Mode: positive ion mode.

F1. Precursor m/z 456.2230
229.1225 [29] (C15H17O2+)
241.1232 [29] (C16H17O2+)
255.1382 [31]
283.1328 [36]
287.1280 [31]
297.1486 [39] (C19H21O3+ loss of C3H13NO6)
301.1433 [40]
311.1276 [29] (C19H19O4+ loss of C3H15NO5)
315.1226 [39]
315.1593 [46] (C19H23O4+ loss of C3H11NO5)
325.1436 [37] (C20H21O4+ loss of C2H13NO5)
329.1384 [40] (C19H21O5+ loss of C3H13NO4)
329.1750 [32] (C20H25O4+ loss of C2H9NO5)
333.1333 [29]
343.1174 [34] (C19H19O6+ loss of C3H15NO3)
343.1545 [69] (C20H23O5+ loss of C2H11NO4)
357.1699 [45] (C21H25O5+ loss of CH9NO4)
361.1272 [48]
361.1652 [63] (C20H25O6+ loss of C2H9NO3)
371.1495 [37] (C21H23O6+ loss of CH11NO3)
375.1430 [40] (C20H23O7+ loss of C2H11NO2)
375.1807 [55] (C21H27O6+ loss of CH7NO3)
379.1379 [29]
379.1759 [39] (C20H27O7+ loss of C2H7NO2)
385.1630 [31]
389.1209 [30]
389.1604 [53] (C21H25O7+ loss of CH9NO2)
393.1537 [47] (C20H25O8+ loss of C2H9NO)
393.1925 [29]
403.1754 [89] (C22H27O7+ loss of 2 H2O + NH3)
407.1232 [36]
407.1790 [39]
421.1459 [71]
421.1860 [100] (C22H29O8+ loss of H2O + NH3)
439.1571 [41]
439.2001 [34]
-> Ion C22H34NO9+, likely [M+NH4]+ of C22H30O9; structure open. Elutes at 6.2 min.

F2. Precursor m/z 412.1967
113.0598 [12] (C6H9O2+)
117.0547 [51] (C5H9O3+)
157.1013 [13] (C12H13+)
169.1223 [14] (C10H17O2+)
173.0810 [15] (C8H13O4+)
211.1127 [13] (C15H15O+)
215.1070 [14] (C14H15O2+ loss of C6H15NO6)
225.1278 [15] (C16H17O+ loss of C4H13NO7)
229.1227 [18] (C15H17O2+ loss of C5H13NO6)
243.1382 [18] (C16H19O2+ loss of C4H11NO6)
253.1239 [17]
257.1177 [19]
271.1331 [27] (C17H19O3+ loss of C3H11NO5)
275.1285 [14] (C16H19O4+ loss of C4H11NO4)
285.1127 [13] (C17H17O4+ loss of C3H13NO4)
285.1489 [24] (C18H21O3+ loss of C2H9NO5)
289.1438 [21] (C17H21O4+ loss of C3H9NO4)
299.1284 [32] (C18H19O4+ loss of C2H11NO4)
303.1231 [15] (C17H19O5+ loss of C3H11NO3)
303.1594 [20] (C18H23O4+ loss of C2H7NO4)
313.1439 [24] (C19H21O4+ loss of CH9NO4)
317.1390 [41] (C18H21O5+ loss of C2H9NO3)
327.1233 [16] (C19H19O5+ loss of CH11NO3)
331.1544 [49] (C19H23O5+ loss of CH7NO3)
335.1494 [23] (C18H23O6+ loss of C2H7NO2)
345.1338 [33] (C19H21O6+ loss of CH9NO2)
349.1279 [13] (C18H21O7+ loss of C2H9NO)
349.1653 [42] (C19H25O6+ loss of CH5NO2)
359.1491 [44] (C20H23O6+ loss of 2 H2O + NH3)
359.1869 [21]
363.1443 [36] (C19H23O7+ loss of CH7NO)
377.1217 [12]
377.1599 [100] (C20H25O7+ loss of H2O + NH3)
377.1979 [20]
394.2784 [29]
395.1710 [65] (C20H27O8+ loss of NH3)
-> Ion C20H30NO8+, likely [M+NH4]+ of C20H26O8; structure open. Elutes at 6.2 min.

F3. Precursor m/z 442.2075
199.1119 [24] (C14H15O+)
227.1073 [23] (C15H15O2+)
241.1231 [28] (C16H17O2+)
245.1176 [22] (C15H17O3+ loss of C6H15NO6)
255.1017 [22]
255.1380 [25]
259.1330 [26] (C16H19O3+ loss of C5H13NO6)
269.1175 [34]
273.1122 [25]
283.1329 [33] (C18H19O3+ loss of C3H13NO6)
287.1280 [32]
297.1123 [23] (C18H17O4+ loss of C3H15NO5)
301.1436 [34] (C18H21O4+ loss of C3H11NO5)
311.1277 [27] (C19H19O4+ loss of C2H13NO5)
315.1226 [30] (C18H19O5+ loss of C3H13NO4)
315.1593 [27] (C19H23O4+ loss of C2H9NO5)
319.1545 [24] (C18H23O5+ loss of C3H9NO4)
329.1384 [53] (C19H21O5+ loss of C2H11NO4)
333.1331 [26] (C18H21O6+ loss of C3H11NO3)
343.1538 [32] (C20H23O5+ loss of CH9NO4)
347.1118 [21] (C18H19O7+ loss of C3H13NO2)
347.1489 [56] (C19H23O6+ loss of C2H9NO3)
357.1334 [37] (C20H21O6+ loss of CH11NO3)
361.1272 [21]
361.1648 [56] (C20H25O6+ loss of CH7NO3)
365.1598 [31] (C19H25O7+ loss of C2H7NO2)
371.1464 [20]
375.1442 [56] (C20H23O7+ loss of CH9NO2)
379.1371 [20]
379.1756 [40] (C20H27O7+ loss of CH5NO2)
389.1594 [62] (C21H25O7+ loss of 2 H2O + NH3)
389.1981 [20]
393.1566 [52]
407.1302 [22]
407.1700 [100] (C21H27O8+ loss of H2O + NH3)
425.1839 [44]
-> Ion C21H32NO9+, likely [M+NH4]+ of C21H28O9; structure open. Elutes at 6.2 min.

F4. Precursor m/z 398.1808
99.0441 [5] (C5H7O2+)
117.0547 [32] (C5H9O3+)
141.0911 [100] (C8H13O2+)
161.0809 [4] (C7H13O4+)
215.1069 [3]
229.1228 [4] (C15H17O2+ loss of C4H11NO6)
243.1020 [4]
243.1382 [4]
257.1173 [5] (C16H17O3+ loss of C3H11NO5)
257.1533 [3]
261.1122 [3]
271.1328 [4] (C17H19O3+ loss of C2H9NO5)
275.1278 [5] (C16H19O4+ loss of C3H9NO4)
285.1122 [5] (C17H17O4+ loss of C2H11NO4)
285.1483 [5] (C18H21O3+ loss of CH7NO5)
289.1434 [5] (C17H21O4+ loss of C2H7NO4)
299.1280 [3]
299.1639 [5]
303.1225 [9] (C17H19O5+ loss of C2H9NO3)
303.1589 [5] (C18H23O4+ loss of CH5NO4)
317.1382 [8] (C18H21O5+ loss of CH7NO3)
317.1746 [7]
321.1331 [5] (C17H21O6+ loss of C2H7NO2)
327.1588 [3]
331.1173 [5] (C18H19O6+ loss of CH9NO2)
331.1541 [4]
335.1485 [8] (C18H23O6+ loss of CH5NO2)
335.1854 [4]
345.1323 [6]
345.1697 [9]
349.1279 [7] (C18H21O7+ loss of CH7NO)
349.1651 [4]
363.1430 [16]
363.1812 [11]
381.1537 [12] (C19H25O8+ loss of NH3)
381.1921 [6]
-> Ion C19H28NO8+, likely [M+NH4]+ of C19H24O8; structure open. Elutes at 6.2 min.

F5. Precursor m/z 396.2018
171.1171 [12] (C13H15+)
213.1272 [13] (C15H17O+ loss of C5H13NO6)
215.1071 [12] (C14H15O2+ loss of C6H15NO5)
227.1073 [13]
229.1223 [12] (C15H17O2+ loss of C5H13NO5)
231.1377 [13] (C15H19O2+ loss of C5H11NO5)
241.1226 [20]
243.1381 [12] (C16H19O2+ loss of C4H11NO5)
255.1381 [26] (C17H19O2+ loss of C3H11NO5)
269.1175 [13] (C17H17O3+ loss of C3H13NO4)
269.1536 [21] (C18H21O2+ loss of C2H9NO5)
273.1124 [16]
273.1487 [18] (C17H21O3+ loss of C3H9NO4)
283.1330 [26] (C18H19O3+ loss of C2H11NO4)
287.1279 [19] (C17H19O4+ loss of C3H11NO3)
287.1642 [18] (C18H23O3+ loss of C2H7NO4)
297.1486 [22] (C19H21O3+ loss of CH9NO4)
301.1071 [17] (C17H17O5+ loss of C3H13NO2)
301.1438 [34] (C18H21O4+ loss of C2H9NO3)
315.1229 [18] (C18H19O5+ loss of C2H11NO2)
315.1594 [47] (C19H23O4+ loss of CH7NO3)
319.1173 [14] (C17H19O6+ loss of C3H11NO)
319.1544 [19] (C18H23O5+ loss of C2H7NO2)
325.1436 [13] (C20H21O4+ loss of H9NO3)
329.1014 [12]
329.1387 [23] (C19H21O5+ loss of CH9NO2)
333.1330 [23] (C18H21O6+ loss of C2H9NO)
333.1701 [39] (C19H25O5+ loss of CH5NO2)
343.1543 [49] (C20H23O5+ loss of 2 H2O + NH3)
347.1126 [17]
347.1496 [24] (C19H23O6+ loss of CH7NO)
361.1269 [32]
361.1649 [100] (C20H25O6+ loss of H2O + NH3)
379.1371 [34]
379.1759 [75] (C20H27O7+ loss of NH3)
396.2060 [19] (precursor)
-> Ion C20H30NO7+, likely [M+NH4]+ of C20H26O7; structure open. Elutes at 6.2 min.

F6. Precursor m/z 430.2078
89.0599 [40] (C4H9O2+)
117.0547 [97] (C5H9O3+)
133.0861 [25] (C6H13O3+)
177.0912 [25] (C11H13O2+)
187.1119 [27] (C13H15O+)
215.1070 [30] (C14H15O2+)
219.1014 [27] (C13H15O3+)
229.1227 [32] (C15H17O2+)
233.1167 [30] (C14H17O3+ loss of C6H15NO6)
243.1021 [31]
257.1175 [38]
271.1331 [30] (C17H19O3+ loss of C3H13NO6)
275.1277 [39]
285.1124 [29] (C17H17O4+ loss of C3H15NO5)
289.1435 [39] (C17H21O4+ loss of C3H11NO5)
293.1386 [25] (C16H21O5+ loss of C4H11NO4)
299.1278 [31] (C18H19O4+ loss of C2H13NO5)
303.1228 [41] (C17H19O5+ loss of C3H13NO4)
307.1176 [25]
307.1543 [27] (C17H23O5+ loss of C3H9NO4)
317.1386 [64] (C18H21O5+ loss of C2H11NO4)
321.1335 [37] (C17H21O6+ loss of C3H11NO3)
331.1541 [36] (C19H23O5+ loss of CH9NO4)
335.1123 [26] (C17H19O7+ loss of C3H13NO2)
335.1491 [100] (C18H23O6+ loss of C2H9NO3)
345.1333 [42] (C19H21O6+ loss of CH11NO3)
349.1277 [26] (C18H21O7+ loss of C2H11NO2)
349.1651 [59] (C19H25O6+ loss of CH7NO3)
353.1600 [40] (C18H25O7+ loss of C2H7NO2)
363.1444 [59] (C19H23O7+ loss of CH9NO2)
367.1756 [43] (C19H27O7+ loss of CH5NO2)
377.1594 [62] (C20H25O7+ loss of 2 H2O + NH3)
381.1158 [25]
381.1552 [66] (C19H25O8+ loss of CH7NO)
395.1702 [91] (C20H27O8+ loss of H2O + NH3)
413.1856 [36]
-> Ion C20H32NO9+, likely [M+NH4]+ of C20H28O9; structure open. Elutes at 6.2 min.

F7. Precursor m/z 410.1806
215.1073 [18] (C14H15O2+ loss of C6H13NO6)
227.1070 [22] (C15H15O2+ loss of C5H13NO6)
231.1378 [17] (C15H19O2+ loss of C5H9NO6)
241.1226 [25] (C16H17O2+ loss of C4H11NO6)
243.1383 [22] (C16H19O2+ loss of C4H9NO6)
255.1017 [19]
255.1382 [21] (C17H19O2+ loss of C3H9NO6)
259.1331 [20] (C16H19O3+ loss of C4H9NO5)
269.1179 [30] (C17H17O3+ loss of C3H11NO5)
269.1537 [25] (C18H21O2+ loss of C2H7NO6)
271.1332 [18] (C17H19O3+ loss of C3H9NO5)
283.1332 [21] (C18H19O3+ loss of C2H9NO5)
283.1693 [17] (C19H23O2+ loss of CH5NO6)
287.1279 [29] (C17H19O4+ loss of C3H9NO4)
297.1123 [24] (C18H17O4+ loss of C2H11NO4)
297.1489 [28] (C19H21O3+ loss of CH7NO5)
301.1438 [34] (C18H21O4+ loss of C2H7NO4)
311.1645 [32]
315.1228 [41] (C18H19O5+ loss of C2H9NO3)
315.1596 [31] (C19H23O4+ loss of CH5NO4)
329.1383 [51] (C19H21O5+ loss of CH7NO3)
329.1755 [48]
333.1332 [27] (C18H21O6+ loss of C2H7NO2)
333.1706 [18] (C19H25O5+ loss of CH3NO3)
343.1175 [27] (C19H19O6+ loss of CH9NO2)
343.1550 [22]
347.1489 [53] (C19H23O6+ loss of CH5NO2)
347.1862 [26]
357.1330 [30] (C20H21O6+ loss of 2 H2O + NH3)
357.1699 [49]
361.1283 [34] (C19H21O7+ loss of CH7NO)
361.1660 [26]
375.1434 [100] (C20H23O7+ loss of H2O + NH3)
375.1818 [84]
393.1540 [89] (C20H25O8+ loss of NH3)
393.1928 [52]
-> Ion C20H28NO8+, likely [M+NH4]+ of C20H24O8; structure open. Elutes at 6.2 min.

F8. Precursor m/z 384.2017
89.0598 [27] (C4H9O2+)
117.0547 [23] (C5H9O3+)
117.0912 [25] (C6H13O2+)
133.0860 [20] (C6H13O3+)
141.0911 [85] (C8H13O2+)
201.1274 [17] (C14H17O+ loss of C5H13NO6)
215.1070 [19]
217.1225 [18] (C14H17O2+ loss of C5H13NO5)
229.1225 [27]
243.1015 [19]
243.1383 [30] (C16H19O2+ loss of C3H11NO5)
257.1172 [19] (C16H17O3+ loss of C3H13NO4)
257.1536 [22] (C17H21O2+ loss of C2H9NO5)
261.1123 [19]
261.1485 [19] (C16H21O3+ loss of C3H9NO4)
271.1329 [29] (C17H19O3+ loss of C2H11NO4)
275.1278 [23] (C16H19O4+ loss of C3H11NO3)
285.1487 [36] (C18H21O3+ loss of CH9NO4)
289.1073 [28] (C16H17O5+ loss of C3H13NO2)
289.1435 [39] (C17H21O4+ loss of C2H9NO3)
303.1230 [24] (C17H19O5+ loss of C2H11NO2)
303.1591 [50] (C18H23O4+ loss of CH7NO3)
307.1175 [18] (C16H19O6+ loss of C3H11NO)
307.1540 [28] (C17H23O5+ loss of C2H7NO2)
313.1436 [16] (C19H21O4+ loss of H9NO3)
317.1021 [19]
317.1386 [39] (C18H21O5+ loss of CH9NO2)
321.1331 [32] (C17H21O6+ loss of C2H9NO)
321.1700 [44] (C18H25O5+ loss of CH5NO2)
331.1540 [60] (C19H23O5+ loss of 2 H2O + NH3)
335.1123 [22]
335.1493 [33] (C18H23O6+ loss of CH7NO)
349.1276 [46]
349.1650 [100] (C19H25O6+ loss of H2O + NH3)
367.1368 [35]
367.1756 [63] (C19H27O7+ loss of NH3)
-> Ion C19H30NO7+, likely [M+NH4]+ of C19H26O7; structure open. Elutes at 6.2 min.

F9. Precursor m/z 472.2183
89.0599 [31] (C4H9O2+)
97.0649 [14] (C6H9O+)
99.0442 [16] (C5H7O2+)
129.0911 [36] (C7H13O2+)
133.0861 [24] (C6H13O3+)
141.0911 [13] (C8H13O2+)
155.1067 [100] (C9H15O2+)
177.0910 [17] (C11H13O2+)
203.1072 [13] (C13H15O2+)
229.1226 [15] (C15H17O2+)
243.1024 [13] (C15H15O3+)
243.1385 [14] (C16H19O2+)
257.1175 [14] (C16H17O3+)
271.1331 [15]
281.1171 [13]
285.1122 [14]
299.1281 [20]
313.1435 [21] (C19H21O4+ loss of C3H13NO6)
317.1387 [21]
327.1223 [17] (C19H19O5+ loss of C3H15NO5)
331.1546 [17] (C19H23O5+ loss of C3H11NO5)
341.1386 [19] (C20H21O5+ loss of C2H13NO5)
345.1331 [16] (C19H21O6+ loss of C3H13NO4)
359.1490 [34] (C20H23O6+ loss of C2H11NO4)
363.1434 [16] (C19H23O7+ loss of C3H11NO3)
373.1656 [20] (C21H25O6+ loss of CH9NO4)
377.1596 [28] (C20H25O7+ loss of C2H9NO3)
387.1413 [19]
391.1781 [29]
395.1731 [13]
405.1548 [37] (C21H25O8+ loss of CH9NO2)
409.1930 [15]
419.1667 [28]
423.1700 [21]
437.1828 [50]
455.1968 [15]
-> Ion C22H34NO10+, likely [M+NH4]+ of C22H30O10; structure open. Elutes at 6.3 min.

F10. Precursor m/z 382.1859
115.0755 [14] (C6H11O2+)
123.0803 [13] (C8H11O+)
151.0755 [39] (C9H11O2+)
157.1014 [12] (C12H13+)
171.1171 [14] (C13H15+)
173.0962 [12] (C12H13O+)
199.1119 [14] (C14H15O+ loss of C5H13NO6)
203.1070 [17] (C13H15O2+ loss of C6H13NO5)
213.1276 [15] (C15H17O+ loss of C4H11NO6)
217.1223 [13] (C14H17O2+ loss of C5H11NO5)
227.1072 [16]
229.1225 [12] (C15H17O2+ loss of C4H11NO5)
231.1385 [13] (C15H19O2+ loss of C4H9NO5)
241.1228 [24] (C16H17O2+ loss of C3H11NO5)
243.1384 [13] (C16H19O2+ loss of C3H9NO5)
245.1173 [14] (C15H17O3+ loss of C4H11NO4)
255.1383 [17] (C17H19O2+ loss of C2H9NO5)
259.1330 [23] (C16H19O3+ loss of C3H9NO4)
269.1175 [19] (C17H17O3+ loss of C2H11NO4)
273.1489 [19] (C17H21O3+ loss of C2H7NO4)
283.1334 [16] (C18H19O3+ loss of CH9NO4)
283.1693 [14]
287.1279 [34] (C17H19O4+ loss of C2H9NO3)
301.1438 [50] (C18H21O4+ loss of CH7NO3)
301.1800 [25]
305.1388 [25] (C17H21O5+ loss of C2H7NO2)
315.1233 [25] (C18H19O5+ loss of CH9NO2)
319.1543 [53] (C18H23O5+ loss of CH5NO2)
329.1384 [44] (C19H21O5+ loss of 2 H2O + NH3)
329.1754 [28]
333.1338 [28] (C18H21O6+ loss of CH7NO)
347.1490 [100] (C19H23O6+ loss of H2O + NH3)
347.1862 [50]
365.1599 [98] (C19H25O7+ loss of NH3)
365.1975 [22]
382.1914 [20]
-> Ion C19H28NO7+, likely [M+NH4]+ of C19H24O7; structure open. Elutes at 6.3 min.

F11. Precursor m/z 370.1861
145.1013 [13] (C11H13+)
159.1172 [13] (C12H15+)
171.1168 [14] (C13H15+ loss of C5H13NO7)
173.0961 [13] (C12H13O+ loss of C6H15NO6)
185.1326 [13] (C14H17+ loss of C4H11NO7)
187.1119 [16] (C13H15O+ loss of C5H13NO6)
191.1068 [12] (C12H15O2+ loss of C6H13NO5)
201.0912 [13] (C13H13O2+ loss of C5H15NO5)
215.1072 [22]
229.1223 [30] (C15H17O2+ loss of C3H11NO5)
231.1376 [12] (C15H19O2+ loss of C3H9NO5)
233.1177 [16] (C14H17O3+ loss of C4H11NO4)
243.1017 [14] (C15H15O3+ loss of C3H13NO4)
243.1383 [21] (C16H19O2+ loss of C2H9NO5)
245.1536 [13] (C16H21O2+ loss of C2H7NO5)
247.1331 [22] (C15H19O3+ loss of C3H9NO4)
257.1173 [28] (C16H17O3+ loss of C2H11NO4)
261.1125 [16] (C15H17O4+ loss of C3H11NO3)
261.1487 [21] (C16H21O3+ loss of C2H7NO4)
271.1330 [20] (C17H19O3+ loss of CH9NO4)
275.1278 [42] (C16H19O4+ loss of C2H9NO3)
289.1435 [51] (C17H21O4+ loss of CH7NO3)
293.1383 [29] (C16H21O5+ loss of C2H7NO2)
303.1230 [32] (C17H19O5+ loss of CH9NO2)
307.1178 [12] (C16H19O6+ loss of C2H9NO)
307.1541 [53] (C17H23O5+ loss of CH5NO2)
317.1384 [43] (C18H21O5+ loss of 2 H2O + NH3)
317.1747 [21]
321.1335 [37] (C17H21O6+ loss of CH7NO)
335.1116 [14]
335.1490 [100] (C18H23O6+ loss of H2O + NH3)
335.1855 [26]
353.1221 [14]
353.1595 [74] (C18H25O7+ loss of NH3)
353.1965 [13]
370.1855 [13] (precursor)
-> Ion C18H28NO7+, likely [M+NH4]+ of C18H24O7; structure open. Elutes at 6.3 min.

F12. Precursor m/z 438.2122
227.1081 [13]
237.1283 [16] (C17H17O+)
241.1227 [14] (C16H17O2+ loss of C6H15NO6)
253.1223 [15]
255.1381 [18] (C17H19O2+ loss of C5H13NO6)
265.1221 [14]
269.1191 [14]
269.1538 [20] (C18H21O2+ loss of C4H11NO6)
279.1382 [16] (C19H19O2+ loss of C3H13NO6)
283.1336 [19]
283.1693 [14] (C19H23O2+ loss of C3H9NO6)
297.1490 [29] (C19H21O3+ loss of C3H11NO5)
301.1439 [18] (C18H21O4+ loss of C4H11NO4)
311.1280 [14] (C19H19O4+ loss of C3H13NO4)
311.1645 [23] (C20H23O3+ loss of C2H9NO5)
315.1596 [22] (C19H23O4+ loss of C3H9NO4)
325.1437 [28] (C20H21O4+ loss of C2H11NO4)
329.1385 [16] (C19H21O5+ loss of C3H11NO3)
329.1753 [21] (C20H25O4+ loss of C2H7NO4)
339.1594 [29] (C21H23O4+ loss of CH9NO4)
343.1177 [13] (C19H19O6+ loss of C3H13NO2)
343.1546 [38] (C20H23O5+ loss of C2H9NO3)
357.1327 [17] (C20H21O6+ loss of C2H11NO2)
357.1700 [51] (C21H25O5+ loss of CH7NO3)
361.1656 [23] (C20H25O6+ loss of C2H7NO2)
367.1539 [18] (C22H23O5+ loss of H9NO3)
371.1493 [26] (C21H23O6+ loss of CH9NO2)
375.1425 [20]
375.1811 [41] (C21H27O6+ loss of CH5NO2)
385.1635 [50]
385.2032 [15]
389.1637 [30]
403.1361 [20]
403.1755 [100] (C22H27O7+ loss of H2O + NH3)
421.1451 [23]
421.1916 [66]
-> Ion C22H32NO8+, likely [M+NH4]+ of C22H28O8; structure open. Elutes at 6.3 min.

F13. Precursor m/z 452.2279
107.0858 [23] (C8H11+)
117.0547 [83] (C5H9O3+)
241.1224 [26] (C16H17O2+)
255.1382 [24] (C17H19O2+ loss of C6H15NO6)
269.1175 [21]
283.1331 [22]
293.1535 [23] (C20H21O2+ loss of C3H13NO6)
297.1485 [24]
311.1276 [30]
311.1645 [30] (C20H23O3+ loss of C3H11NO5)
325.1432 [32] (C20H21O4+ loss of C3H13NO4)
325.1800 [26] (C21H25O3+ loss of C2H9NO5)
329.1379 [23]
329.1753 [22] (C20H25O4+ loss of C3H9NO4)
339.1225 [25] (C20H19O5+ loss of C3H15NO3)
339.1597 [41] (C21H23O4+ loss of C2H11NO4)
343.1543 [25] (C20H23O5+ loss of C3H11NO3)
353.1750 [39] (C22H25O4+ loss of CH9NO4)
357.1332 [37] (C20H21O6+ loss of C3H13NO2)
357.1703 [37] (C21H25O5+ loss of C2H9NO3)
371.1477 [38]
371.1863 [66] (C22H27O5+ loss of CH7NO3)
375.1407 [27]
375.1846 [22]
381.1695 [27] (C23H25O5+ loss of H9NO3)
385.1235 [22]
385.1684 [34]
389.1587 [48] (C21H25O7+ loss of C2H9NO)
389.1978 [39]
399.1409 [27]
399.1832 [75]
403.1342 [38]
417.1516 [69]
417.1917 [100] (C23H29O7+ loss of H2O + NH3)
435.1521 [54]
435.2047 [51]
-> Ion C23H34NO8+, likely [M+NH4]+ of C23H30O8; structure open. Elutes at 6.3 min.

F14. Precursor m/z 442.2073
103.0391 [24] (C4H7O3+)
117.0547 [35] (C5H9O3+)
141.0912 [73] (C8H13O2+)
155.1068 [100] (C9H15O2+)
227.1075 [23] (C15H15O2+)
229.1229 [24] (C15H17O2+)
231.1014 [20] (C14H15O3+)
241.1227 [26] (C16H17O2+)
245.1175 [23] (C15H17O3+ loss of C6H15NO6)
255.1384 [23]
259.1333 [21] (C16H19O3+ loss of C5H13NO6)
269.1175 [26]
271.1333 [20]
273.1125 [24]
283.1328 [26] (C18H19O3+ loss of C3H13NO6)
287.1278 [32]
301.1438 [41] (C18H21O4+ loss of C3H11NO5)
305.1386 [21] (C17H21O5+ loss of C4H11NO4)
311.1277 [25] (C19H19O4+ loss of C2H13NO5)
315.1227 [33] (C18H19O5+ loss of C3H13NO4)
315.1593 [27] (C19H23O4+ loss of C2H9NO5)
319.1543 [24] (C18H23O5+ loss of C3H9NO4)
329.1385 [55] (C19H21O5+ loss of C2H11NO4)
333.1332 [29] (C18H21O6+ loss of C3H11NO3)
343.1546 [31] (C20H23O5+ loss of CH9NO4)
347.1489 [60] (C19H23O6+ loss of C2H9NO3)
357.1335 [26] (C20H21O6+ loss of CH11NO3)
361.1646 [48] (C20H25O6+ loss of CH7NO3)
365.1593 [38] (C19H25O7+ loss of C2H7NO2)
375.1440 [55] (C20H23O7+ loss of CH9NO2)
379.1755 [42] (C20H27O7+ loss of CH5NO2)
389.1590 [58] (C21H25O7+ loss of 2 H2O + NH3)
389.1978 [29]
393.1561 [57]
407.1702 [91] (C21H27O8+ loss of H2O + NH3)
425.1823 [41]
-> Ion C21H32NO9+, likely [M+NH4]+ of C21H28O9; structure open. Elutes at 6.3 min.

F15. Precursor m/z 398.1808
101.0598 [100] (C5H9O2+)
115.0755 [65] (C6H11O2+)
117.0547 [26] (C5H9O3+)
127.0754 [16] (C7H11O2+)
131.0704 [27] (C6H11O3+)
215.1073 [18] (C14H15O2+ loss of C5H13NO6)
229.1226 [20] (C15H17O2+ loss of C4H11NO6)
243.1017 [15]
243.1379 [17] (C16H19O2+ loss of C3H9NO6)
257.1173 [23] (C16H17O3+ loss of C3H11NO5)
257.1538 [17] (C17H21O2+ loss of C2H7NO6)
271.1329 [20] (C17H19O3+ loss of C2H9NO5)
275.1280 [19] (C16H19O4+ loss of C3H9NO4)
285.1124 [23] (C17H17O4+ loss of C2H11NO4)
285.1486 [23] (C18H21O3+ loss of CH7NO5)
289.1436 [21] (C17H21O4+ loss of C2H7NO4)
299.1281 [14] (C18H19O4+ loss of CH9NO4)
299.1643 [20]
303.1229 [33] (C17H19O5+ loss of C2H9NO3)
303.1592 [23] (C18H23O4+ loss of CH5NO4)
317.1387 [34] (C18H21O5+ loss of CH7NO3)
317.1750 [33]
321.1333 [20] (C17H21O6+ loss of C2H7NO2)
327.1594 [15]
331.1176 [23] (C18H19O6+ loss of CH9NO2)
331.1547 [21]
335.1490 [40] (C18H23O6+ loss of CH5NO2)
335.1859 [17]
345.1329 [25] (C19H21O6+ loss of 2 H2O + NH3)
345.1703 [40]
349.1283 [35] (C18H21O7+ loss of CH7NO)
349.1658 [17]
363.1434 [62] (C19H23O7+ loss of H2O + NH3)
363.1814 [54]
381.1542 [53] (C19H25O8+ loss of NH3)
381.1922 [26]
-> Ion C19H28NO8+, likely [M+NH4]+ of C19H24O8; structure open. Elutes at 6.3 min.
Ranked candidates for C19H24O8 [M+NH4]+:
  5% CC(CO)C1OC(=O)C=C2C3(C)C(O)CC(O)C4(C)C(=O)OC(C43)C3OC213
  4% Cedronolactone E, CC1C(O)C2=C3C(C)(CC4OC(=O)C(O)C1C34CO)C1OC(=O)CC1(C)O2
  4% COC(=O)C(C)C1OC(=O)C=C2C1C(O)C1OC(=O)C3CCC(O)C2(C)C31 (in silico)
  87% something else

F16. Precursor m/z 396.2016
171.1169 [12] (C13H15+)
199.1117 [13] (C14H15O+ loss of C6H15NO6)
213.1275 [12] (C15H17O+ loss of C5H13NO6)
227.1076 [16]
227.1433 [12] (C16H19O+ loss of C4H11NO6)
229.1229 [14] (C15H17O2+ loss of C5H13NO5)
241.1228 [16]
255.1017 [12]
255.1382 [26] (C17H19O2+ loss of C3H11NO5)
259.1334 [17] (C16H19O3+ loss of C4H11NO4)
269.1176 [13] (C17H17O3+ loss of C3H13NO4)
269.1537 [19] (C18H21O2+ loss of C2H9NO5)
271.1693 [12] (C18H23O2+ loss of C2H7NO5)
273.1128 [14]
273.1488 [22] (C17H21O3+ loss of C3H9NO4)
283.1331 [24] (C18H19O3+ loss of C2H11NO4)
287.1281 [19] (C17H19O4+ loss of C3H11NO3)
287.1642 [17] (C18H23O3+ loss of C2H7NO4)
297.1485 [25] (C19H21O3+ loss of CH9NO4)
301.1074 [18] (C17H17O5+ loss of C3H13NO2)
301.1436 [35] (C18H21O4+ loss of C2H9NO3)
315.1227 [17] (C18H19O5+ loss of C2H11NO2)
315.1594 [52] (C19H23O4+ loss of CH7NO3)
319.1544 [24] (C18H23O5+ loss of C2H7NO2)
325.1436 [14] (C20H21O4+ loss of H9NO3)
329.1385 [24] (C19H21O5+ loss of CH9NO2)
333.1329 [23] (C18H21O6+ loss of C2H9NO)
333.1702 [41] (C19H25O5+ loss of CH5NO2)
343.1543 [49] (C20H23O5+ loss of 2 H2O + NH3)
343.1914 [13]
347.1495 [27] (C19H23O6+ loss of CH7NO)
361.1270 [26]
361.1649 [100] (C20H25O6+ loss of H2O + NH3)
361.2020 [12]
379.1373 [30]
379.1757 [83] (C20H27O7+ loss of NH3)
-> Ion C20H30NO7+, likely [M+NH4]+ of C20H26O7; structure open. Elutes at 6.3 min.

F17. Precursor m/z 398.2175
101.0598 [100] (C5H9O2+)
115.0754 [10] (C6H11O2+)
117.0547 [15] (C5H9O3+)
131.0704 [21] (C6H11O3+)
143.1068 [9] (C8H15O2+)
215.1073 [9] (C14H15O2+ loss of C6H17NO5)
229.1225 [13]
239.1468 [9]
243.1019 [8]
243.1382 [10]
257.1175 [13]
257.1539 [9] (C17H21O2+ loss of C3H11NO5)
271.1335 [10] (C17H19O3+ loss of C3H13NO4)
275.1285 [12]
285.1129 [12] (C17H17O4+ loss of C3H15NO3)
285.1489 [14] (C18H21O3+ loss of C2H11NO4)
289.1439 [13] (C17H21O4+ loss of C3H11NO3)
299.1649 [11] (C19H23O3+ loss of CH9NO4)
303.1234 [19] (C17H19O5+ loss of C3H13NO2)
303.1595 [12] (C18H23O4+ loss of C2H9NO3)
317.1389 [19] (C18H21O5+ loss of C2H11NO2)
317.1756 [18] (C19H25O4+ loss of CH7NO3)
321.1337 [12] (C17H21O6+ loss of C3H11NO)
321.1705 [9] (C18H25O5+ loss of C2H7NO2)
331.1180 [14]
331.1548 [11] (C19H23O5+ loss of CH9NO2)
335.1494 [21] (C18H23O6+ loss of C2H9NO)
335.1859 [9] (C19H27O5+ loss of CH5NO2)
345.1334 [14]
345.1708 [22] (C20H25O5+ loss of 2 H2O + NH3)
349.1288 [18]
349.1662 [8]
363.1440 [37]
363.1818 [26]
381.1545 [25]
381.1931 [14]
-> Ion C20H32NO7+, likely [M+NH4]+ of C20H28O7; structure open. Elutes at 6.3 min.

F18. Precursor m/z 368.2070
135.0804 [17] (C9H11O+)
157.1014 [15] (C12H13+)
159.1169 [14] (C12H15+)
171.1169 [15] (C13H15+ loss of C6H15NO6)
203.1070 [15] (C13H15O2+ loss of C6H15NO4)
217.1226 [15] (C14H17O2+ loss of C5H13NO4)
227.1071 [17]
229.1227 [14]
231.1021 [16]
245.1171 [19]
245.1542 [19] (C16H21O2+ loss of C3H9NO4)
255.1382 [16] (C17H19O2+ loss of C2H11NO4)
259.1331 [19] (C16H19O3+ loss of C3H11NO3)
259.1691 [17] (C17H23O2+ loss of C2H7NO4)
269.1535 [16] (C18H21O2+ loss of CH9NO4)
273.1124 [26] (C16H17O4+ loss of C3H13NO2)
273.1483 [22] (C17H21O3+ loss of C2H9NO3)
287.1281 [28] (C17H19O4+ loss of C2H11NO2)
287.1642 [45] (C18H23O3+ loss of CH7NO3)
290.1391 [15] (C16H20NO4+ loss of C3H10O2)
291.1223 [25] (C16H19O5+ loss of C3H11NO)
291.1591 [16] (C17H23O4+ loss of C2H7NO2)
301.1071 [17]
301.1438 [15] (C18H21O4+ loss of CH9NO2)
305.1385 [47] (C17H21O5+ loss of C2H9NO)
305.1748 [38] (C18H25O4+ loss of CH5NO2)
315.1227 [20]
315.1591 [50] (C19H23O4+ loss of 2 H2O + NH3)
319.1176 [23]
319.1547 [16] (C18H23O5+ loss of CH7NO)
333.1330 [64]
333.1700 [100] (C19H25O5+ loss of H2O + NH3)
336.1453 [15]
351.1432 [73]
351.1810 [81] (C19H27O6+ loss of NH3)
368.2102 [18] (precursor)
-> Ion C19H30NO6+, likely [M+NH4]+ of C19H26O6; structure open. Elutes at 6.3 min.

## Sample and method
Source given for the study: Ocean Environmental Samples
MS platform: Q Exactive
Method: Q Exactive
Title: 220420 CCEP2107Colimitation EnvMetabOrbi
Keywords: Ocean
Repository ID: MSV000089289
